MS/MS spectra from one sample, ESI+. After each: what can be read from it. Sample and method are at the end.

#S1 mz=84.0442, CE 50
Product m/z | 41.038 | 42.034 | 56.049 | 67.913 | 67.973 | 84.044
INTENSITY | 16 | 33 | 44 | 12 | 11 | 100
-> The ion is C4H6NO+. May be an in-source fragment. Confidence 0.99. RT = 6.1 min.
Assigned peaks: m/z 41.038 C3H5+ (loss of HNCO); m/z 42.034 C2H4N+ (loss of C2H2O); m/z 56.049 C3H6N+ (loss of CO); m/z 84.044 C4H6NO+ precursor

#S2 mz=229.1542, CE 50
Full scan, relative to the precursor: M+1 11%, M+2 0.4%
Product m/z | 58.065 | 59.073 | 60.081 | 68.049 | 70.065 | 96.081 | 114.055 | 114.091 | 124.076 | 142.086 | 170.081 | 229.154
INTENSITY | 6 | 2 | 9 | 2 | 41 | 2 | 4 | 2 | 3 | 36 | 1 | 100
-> The ion is C11H21N2O3+. Confidence 0.99. RT = 6.1 min.
Assigned peaks: m/z 58.065 C3H8N+; m/z 60.081 C3H10N+; m/z 70.065 C4H8N+; m/z 96.081 C6H10N+; m/z 114.055 C5H8NO2+; m/z 114.091 C6H12NO+; m/z 124.076 C7H10NO+; m/z 142.086 C7H12NO2+ (loss of C4H9NO); m/z 229.154 C11H21N2O3+ precursor

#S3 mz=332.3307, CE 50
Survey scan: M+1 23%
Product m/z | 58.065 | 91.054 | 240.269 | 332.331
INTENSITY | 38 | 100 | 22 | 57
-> The ion is C23H42N+. Confidence 1.00. RT = 6.2 min.
Assigned peaks: m/z 58.065 C3H8N+; m/z 91.054 C7H7+; m/z 240.269 C16H34N+ (loss of C7H8); m/z 332.331 C23H42N+ precursor

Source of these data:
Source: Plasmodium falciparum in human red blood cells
Instrument: Thermo Orbitrap Exploris 240
Run details: time: 8 h; dose: 41 µM; health: infected; material: red blood cells; strain: PfD7-GFP; chromatography: HILIC; Atlantis Premier BEH Z-HILIC (100 x 2.1mm, 1.7um)
Dataset: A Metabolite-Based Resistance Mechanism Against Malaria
